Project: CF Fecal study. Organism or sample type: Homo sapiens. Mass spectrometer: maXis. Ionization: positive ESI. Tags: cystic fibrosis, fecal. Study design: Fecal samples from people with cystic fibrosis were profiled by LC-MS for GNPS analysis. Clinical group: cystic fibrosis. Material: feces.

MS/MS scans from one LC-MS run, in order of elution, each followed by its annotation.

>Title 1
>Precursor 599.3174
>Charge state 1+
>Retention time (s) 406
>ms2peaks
98.9865	10.24
135.1144	8.28
188.0929	8.21
265.2536	7.84 [C18H33O+]
339.2895	100.00 [C21H39O3+]
340.2950	25.85
516.3069	8.28
564.3304	9.15
581.3036	8.79
582.3116	9.80
//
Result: Likely formula C27H51O12P ([M+H]+, ion C27H52O12P+).

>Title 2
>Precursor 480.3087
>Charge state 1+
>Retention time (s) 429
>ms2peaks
104.1075	83.89 [C5H14NO+]
125.0014	24.58 [C2H6O4P+]
166.0629	6.32 [C5H13NO3P+]
184.0744	66.26
242.2846	100.00 [C16H36N+]
243.2879	18.46
339.2871	31.49 [C21H39O3+]
340.2932	7.70
480.3123	9.87 [precursor]
//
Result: The ion is C23H47NO7P+.

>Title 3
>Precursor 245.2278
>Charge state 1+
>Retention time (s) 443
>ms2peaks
105.0692	10.06 [C8H9+]
107.0857	10.03 [C8H11+]
119.0864	14.20 [C9H11+]
121.1009	10.86 [C9H13+]
133.1014	18.12 [C10H13+]
147.1172	20.81 [C11H15+ (loss of C7H14)]
149.1328	9.96 [C11H17+ (loss of C7H12)]
161.1325	18.42 [C12H17+ (loss of C6H12)]
175.1485	14.22 [C13H19+ (loss of C5H10)]
245.2272	100.00 [precursor]
//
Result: The ion is C18H29+.
Chance of each structure for C18H30O [M+H-H2O]+: octadeca-7,9,12,15-tetraen-6-ol, CCC=CCC=CCC=CC=CC(O)CCCCC (0.06); octadeca-6,10,12,15-tetraen-9-ol, CCC=CCC=CC=CC(O)CC=CCCCCC (0.06); octadeca-4,6,9,12-tetraen-3-ol, CCCCCC=CCC=CCC=CC=CC(O)CC (0.04); not listed (0.84)

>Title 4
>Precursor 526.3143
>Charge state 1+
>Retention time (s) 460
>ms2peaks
98.9840	9.66 [H4O4P+]
155.0105	14.03 [C3H8O5P+]
173.0217	7.87 [C3H10O6P+]
341.3054	100.00 [C21H41O3+]
342.3089	24.28
354.3004	13.24 [C21H40NO3+]
421.2710	34.11 [C21H42O6P+]
422.2756	10.50
508.3019	15.27 [C24H47NO8P+ (loss of H2O)]
526.3128	13.15 [precursor]
//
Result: The ion is C24H49NO9P+. Likely class: Glycerophospholipids.

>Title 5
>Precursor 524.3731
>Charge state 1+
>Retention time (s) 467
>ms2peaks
125.0004	10.02 [C2H6O4P+]
184.0753	100.00
185.0774	5.79
341.3060	2.02
506.3582	1.24
524.3718	34.79 [precursor]
//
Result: The ion is C26H55NO7P+.

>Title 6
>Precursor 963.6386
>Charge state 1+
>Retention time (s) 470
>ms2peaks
216.0636	3.53
310.3128	4.06 [C20H40NO+]
341.3051	70.31 [C21H41O3+]
342.3081	15.26
421.2708	3.65
464.3137	9.75
482.3252	100.00
483.3277	23.52
484.3298	6.90
963.6429	13.01 [precursor]
//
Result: The ion is C46H97N2O14P2+.

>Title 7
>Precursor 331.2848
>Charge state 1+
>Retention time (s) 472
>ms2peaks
123.1166	10.83 [C9H15+]
165.1273	10.80 [C11H17O+]
167.1447	11.44 [C11H19O+]
169.1232	12.72 [C10H17O2+]
175.1484	13.44 [C13H19+]
245.2273	52.44 [C18H29+ (loss of CH10O4)]
246.2303	12.65
263.2375	100.00 [C18H31O+ (loss of CH8O3)]
264.2416	29.15
295.2632	25.02 [C19H35O2+ (loss of 2 H2O)]
//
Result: Likely formula C19H38O4 ([M+H]+, ion C19H39O4+). Likely class: Fatty Acyls.

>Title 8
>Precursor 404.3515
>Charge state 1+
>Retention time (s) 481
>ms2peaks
103.0536	10.83 [C8H7+]
117.0693	10.50 [C9H9+]
131.0480	14.88 [C9H7O+]
145.0666	9.59
147.1149	8.84
149.0611	43.80 [C9H9O2+]
151.0748	19.75 [C9H11O2+]
163.0758	33.40 [C10H11O2+]
333.1460	11.16
404.3525	100.00 [precursor]
//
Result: The ion is C26H46NO2+.

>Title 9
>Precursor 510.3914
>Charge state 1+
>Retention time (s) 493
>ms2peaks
98.9825	6.15
104.1073	60.74 [C5H14NO+]
105.1093	9.45
124.9991	24.41 [C2H6O4P+]
184.0741	43.55 [C5H15NO4P+]
341.3045	63.28 [C21H41O3+]
342.3081	7.45
415.1873	7.39
477.3017	6.68
510.3921	100.00 [precursor]
//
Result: Likely formula C26H56NO6P ([M+H]+, ion C26H57NO6P+).

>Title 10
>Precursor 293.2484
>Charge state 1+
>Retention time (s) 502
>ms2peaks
95.0860	14.42 [C7H11+]
109.1014	34.16 [C8H13+]
121.1013	11.85 [C9H13+]
123.1172	32.25 [C9H15+]
147.1174	13.89 [C11H15+]
165.1290	12.99 [C11H17O+]
179.1440	11.85 [C12H19O+]
243.2122	23.75 [C18H27+ (loss of CH6O2)]
261.2214	30.10 [C18H29O+ (loss of CH4O)]
293.2491	100.00 [precursor]
//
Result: The ion is C19H33O2+.

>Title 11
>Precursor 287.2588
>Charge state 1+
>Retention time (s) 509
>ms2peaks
109.1005	14.95 [C8H13+]
121.1016	16.20 [C9H13+]
135.1177	19.81 [C10H15+]
149.1331	15.55 [C11H17+]
163.1471	15.05
219.2110	100.00 [C16H27+ (loss of CH8O3)]
220.2149	15.14
237.2216	88.57 [C16H29O+ (loss of CH6O2)]
238.2256	18.35
269.2478	60.25 [C17H33O2+ (loss of H2O)]
//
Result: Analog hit: Methyl 12-hydroxyoctadecanoate | CCCCCCC(O)CCCCCCCCCCC(=O)OC | [M+H]+ | delta -28.0313 | -C2H4. Formula C17H34O3, [M+H]+. Treat the relationship as a lead only.

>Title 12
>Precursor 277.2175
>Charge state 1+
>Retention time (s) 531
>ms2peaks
95.0849	63.13 [C7H11+]
109.1016	100.00 [C8H13+]
121.1012	43.90 [C9H13+]
123.1173	73.93 [C9H15+]
137.1328	67.53 [C10H17+]
151.1514	47.49
173.1326	40.48 [C13H17+]
223.1693	47.09 [C14H23O2+ (loss of C4H6)]
237.1875	44.29 [C15H25O2+ (loss of C3H4)]
261.2238	93.41
//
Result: The ion is C18H29O2+. Possibly formed in the source.

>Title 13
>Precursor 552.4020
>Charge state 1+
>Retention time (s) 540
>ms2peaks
104.1069	22.23 [C5H14NO+]
125.0016	18.42
184.0746	100.00
185.0801	7.98
242.2842	29.86 [C16H36N+]
258.1075	3.85
370.3470	5.80 [C26H44N+]
373.2662	3.92
535.3883	2.65
552.4023	90.62 [precursor]
//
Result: lysophosphatidylcholine; LPC 20:0; C28H58NO7P; [M+H]+.

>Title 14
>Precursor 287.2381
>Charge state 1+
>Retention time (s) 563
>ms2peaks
105.0704	23.05 [C8H9+]
117.0709	8.14 [C9H9+]
131.0860	14.71 [C10H11+]
145.1017	18.35 [C11H13+]
157.1023	15.59 [C12H13+]
161.0989	13.15
185.1315	10.21 [C14H17+]
243.2111	9.14 [C18H27+ (loss of C2H4O)]
269.2267	18.03 [C20H29+ (loss of H2O)]
287.2379	100.00 [precursor]
//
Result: The ion is C20H31O+.

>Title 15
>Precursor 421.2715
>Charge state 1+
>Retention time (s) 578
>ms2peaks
98.9847	16.66
145.0059	9.84
155.0110	100.00
215.0852	8.86
267.2690	17.81 [C18H35O+]
299.1794	36.35
301.1764	19.92 [C17H26NaO3+]
345.1866	15.77
419.2173	25.54
421.2691	21.39 [precursor]
//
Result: The ion is C26H38NaO3+. Another ion of the same compound would help confirm this.

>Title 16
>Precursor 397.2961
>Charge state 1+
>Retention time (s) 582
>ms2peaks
109.1007	9.41 [C8H13+]
117.0546	50.54 [C5H9O3+]
133.1011	8.74 [C10H13+]
147.1178	8.60 [C11H15+]
245.2276	16.53 [C18H29+]
263.2374	19.52 [C18H31O+]
337.2744	48.17 [C21H37O3+ (loss of C2H4O2)]
338.2772	11.65
379.2858	100.00 [C23H39O4+ (loss of H2O)]
380.2902	19.13
//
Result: Tentative composition C23H41O5+.

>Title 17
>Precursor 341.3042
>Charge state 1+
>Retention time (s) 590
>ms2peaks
147.1160	18.32 [C11H15+]
161.1325	21.37 [C12H17+]
175.1480	21.00 [C13H19+]
179.1443	19.70 [C12H19O+]
179.1801	14.39 [C13H23+]
245.2275	87.50 [C18H29+ (loss of C3H12O3)]
263.2379	100.00 [C18H31O+ (loss of C3H10O2)]
264.2408	14.98
323.2930	25.22 [C21H39O2+ (loss of H2O)]
339.2867	18.15
//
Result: The ion is C21H41O3+.

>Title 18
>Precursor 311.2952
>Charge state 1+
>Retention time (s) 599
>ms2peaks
121.1035	25.71
135.1162	25.24 [C10H15+]
149.1328	50.54 [C11H17+]
163.1474	35.21 [C12H19+]
245.2254	26.73 [C18H29+ (loss of C2H10O2)]
247.2424	100.00 [C18H31+ (loss of C2H8O2)]
263.2364	72.27 [C18H31O+ (loss of C2H8O)]
265.2532	76.07 [C18H33O+ (loss of C2H6O)]
266.2558	27.69
311.2953	68.95 [precursor]
//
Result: The ion is C20H39O2+.

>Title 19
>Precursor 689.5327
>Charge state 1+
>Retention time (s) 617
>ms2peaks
213.1639	11.05 [C16H21+]
281.2468	12.01 [C18H33O2+]
299.2599	10.71 [C18H35O3+]
300.2620	9.74
335.2592	10.61 [C21H35O3+]
355.2638	100.00 [C24H35O2+]
356.2652	29.93
373.2734	12.84 [C24H37O3+]
635.5009	9.17 [C42H67O4+ (loss of 3 H2O)]
653.5110	9.35 [C42H69O5+ (loss of 2 H2O)]
//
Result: Tentative composition C42H73O7+.

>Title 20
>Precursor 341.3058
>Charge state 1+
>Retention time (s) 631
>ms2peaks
109.1003	12.81 [C8H13+]
121.1005	14.22 [C9H13+]
135.1168	19.75 [C10H15+]
163.1471	11.80 [C12H19+]
247.2431	33.72 [C18H31+ (loss of C3H10O3)]
248.2466	10.80
265.2534	100.00 [C18H33O+ (loss of C3H8O2)]
266.2585	19.08
323.2926	30.13 [C21H39O2+ (loss of H2O)]
341.3032	14.06 [precursor]
//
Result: The ion is C21H41O3+.

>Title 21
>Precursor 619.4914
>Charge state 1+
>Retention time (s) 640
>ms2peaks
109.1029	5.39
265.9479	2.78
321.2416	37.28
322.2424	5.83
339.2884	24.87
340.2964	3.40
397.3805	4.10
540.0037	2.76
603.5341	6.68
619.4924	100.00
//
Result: The ion is C36H68NaO6+. Another ion of the same compound would help confirm this.

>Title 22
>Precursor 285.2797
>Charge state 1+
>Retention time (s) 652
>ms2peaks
103.0758	8.03 [C5H11O2+]
109.1031	4.35
139.1108	3.86 [C9H15O+]
145.1233	4.71 [C8H17O2+]
173.1535	6.92 [C10H21O2+]
177.1647	3.86
201.1842	4.86 [C12H25O2+ (loss of C6H12)]
215.1996	4.60 [C13H27O2+ (loss of C5H10)]
265.2503	3.93
285.2793	100.00 [precursor]
//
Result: Likely formula C18H36O2 ([M+H]+, ion C18H37O2+).

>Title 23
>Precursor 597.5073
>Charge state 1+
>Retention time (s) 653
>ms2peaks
147.1166	8.76 [C11H15+]
149.1324	8.95 [C11H17+]
245.2264	19.19 [C18H29+]
263.2368	42.09 [C18H31O+]
264.2402	9.03
281.2478	35.94 [C18H33O2+]
297.2421	9.86 [C18H33O3+]
299.2591	100.00 [C18H35O3+]
300.2615	19.32
579.4937	8.10
//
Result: The ion is C36H69O6+.

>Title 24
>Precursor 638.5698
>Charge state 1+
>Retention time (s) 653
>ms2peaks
109.1005	2.73
111.1182	2.85
121.1019	4.22 [C9H13+]
135.1165	4.11 [C10H15+]
149.1307	3.02
339.2895	100.00 [C21H39O3+]
340.2926	21.06
603.5319	24.50 [C39H71O4+ (loss of H2O + NH3)]
604.5352	10.10
605.5424	3.00
//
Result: [M+NH4]+ of DG 18:1_18:1, C39H72O5 (rule-based lipid annotation).

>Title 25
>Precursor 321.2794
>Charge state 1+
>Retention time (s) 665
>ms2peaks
95.0856	13.67 [C7H11+]
109.1005	18.09 [C8H13+]
151.1470	16.36 [C11H19+]
173.1333	11.89 [C13H17+]
179.1804	12.60 [C13H23+]
191.1431	12.19 [C13H19O+]
237.1841	17.79 [C15H25O2+ (loss of C6H12)]
271.2420	31.35 [C20H31+ (loss of CH6O2)]
289.2516	23.94 [C20H33O+ (loss of CH4O)]
321.2787	100.00 [precursor]
//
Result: The ion is C21H37O2+.

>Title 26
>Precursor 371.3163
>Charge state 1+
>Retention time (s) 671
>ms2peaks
121.1007	17.16 [C9H13+]
135.1180	11.60 [C10H15+]
149.1334	8.43 [C11H17+]
163.1487	13.61 [C12H19+]
247.2425	56.84
248.2453	10.06
265.2531	100.00 [C18H33O+]
266.2561	22.05
297.2794	93.60 [C19H37O2+ (loss of C3H6O2)]
298.2842	27.73
//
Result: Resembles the [M+H]+ spectrum of Methyl 12-hydroxyoctadecanoate (CCCCCCC(O)CCCCCCCCCCC(=O)OC, m/z 315.2894); the precursor differs by +C3H4O. That gives C22H42O4 ([M+H]+). The formula is firmer than the structure.

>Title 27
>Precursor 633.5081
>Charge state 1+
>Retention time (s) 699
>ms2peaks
313.2771	0.90 [C19H37O3+]
321.2409	10.57
322.2444	2.62
335.2565	19.23
336.2599	5.44
337.2662	1.06
355.2621	0.64
630.4731	0.54
631.4832	0.68
633.5084	100.00 [precursor]
//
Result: Likely formula C37H70O6 ([M+Na]+, ion C37H70NaO6+).

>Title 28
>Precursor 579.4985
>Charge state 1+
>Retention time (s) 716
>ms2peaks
133.1019	13.38 [C10H13+]
147.1175	10.70 [C11H15+]
161.1328	14.17 [C12H17+]
163.1484	11.37 [C12H19+]
165.1285	10.34 [C11H17O+]
245.2267	39.04 [C18H29+]
263.2377	100.00 [C18H31O+]
264.2412	22.75
281.2486	60.50 [C18H33O2+]
299.2578	29.88 [C18H35O3+]
//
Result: The ion is C36H67O5+. Likely class: Fatty Acyls.

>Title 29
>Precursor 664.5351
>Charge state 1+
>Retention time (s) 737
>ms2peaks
227.2018	100.00 [C14H27O2+]
228.2040	16.50
229.2139	2.64
264.2743	2.15
390.2636	3.49
661.5376	3.72
662.4921	2.29
664.5369	22.17 [precursor]
//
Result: Likely formula C36H70O9 ([M+NH4]+, ion C36H74NO9+).
Chance of each structure for C36H70O9 [M+NH4]+: CCCCCCCCCCCC(=O)OCCOCCOCCOCCOCCOCCOC(=O)CCCCCCCCCCC (0.30); not listed (0.70)

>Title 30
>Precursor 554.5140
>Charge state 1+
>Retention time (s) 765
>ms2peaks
121.1001	9.66 [C9H13+]
247.2470	12.71
264.2690	17.41 [C18H34N+]
282.2799	51.42 [C18H36NO+]
283.2771	10.39
314.2750	10.31
519.4907	9.16
536.5037	100.00 [C34H66NO3+ (loss of H2O)]
537.5067	39.60
554.5146	91.26 [precursor]
//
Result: Likely formula C34H67NO4 ([M+H]+, ion C34H68NO4+). Likely class: Sphingolipids.

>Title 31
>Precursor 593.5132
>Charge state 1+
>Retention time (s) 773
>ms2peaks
161.1319	17.42 [C12H17+]
175.1496	27.08 [C13H19+]
245.2268	44.73 [C18H29+]
263.2369	100.00 [C18H31O+]
264.2397	19.25
281.2476	33.69 [C18H33O2+]
282.2493	14.28
295.2634	46.44 [C19H35O2+]
296.2693	14.22
299.2582	27.34 [C18H35O3+]
//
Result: Likely formula C37H68O5 ([M+H]+, ion C37H69O5+).
Chance of each structure for C37H68O5 [M+H]+: CCCCCCC(O)CC=CCCCCCCCC(=O)OC(CC=CCCCCCCCC(=O)OC)CCCCCC (0.30); 12-[(Z)-12-methoxyoctadec-9-enoyl]oxyoctadec-9-enoic acid, CCCCCCC(CC=CCCCCCCCC(=O)OC(CC=CCCCCCCCC(=O)O)CCCCCC)OC (0.11); CCCCCCC(O)CC=CCCCCCCC(C)C(=O)OC(CC=CCCCCCCCC(=O)O)CCCCCC (0.04); not listed (0.55)

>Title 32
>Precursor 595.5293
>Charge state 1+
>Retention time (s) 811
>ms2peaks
245.2269	41.87 [C18H29+]
247.2422	14.44 [C18H31+]
263.2379	82.03 [C18H31O+]
265.2524	28.69 [C18H33O+]
283.2640	100.00 [C18H35O2+]
284.2681	23.50
295.2633	66.46 [C19H35O2+]
296.2673	17.92
310.3096	15.64
593.4544	16.41
//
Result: Likely formula C37H70O5 ([M+H]+, ion C37H71O5+).

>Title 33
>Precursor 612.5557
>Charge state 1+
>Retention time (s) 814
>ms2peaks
109.1005	13.11 [C8H13+]
135.1192	20.12
163.1486	13.68 [C12H19+]
245.2259	40.80 [C18H29+]
247.2443	13.11 [C18H31+]
263.2377	100.00 [C18H31O+]
265.2532	17.50 [C18H33O+]
283.2650	92.19 [C18H35O2+]
295.2623	91.46 [C19H35O2+]
296.2674	16.86
//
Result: Likely formula C37H70O5 ([M+NH4]+, ion C37H74NO5+).
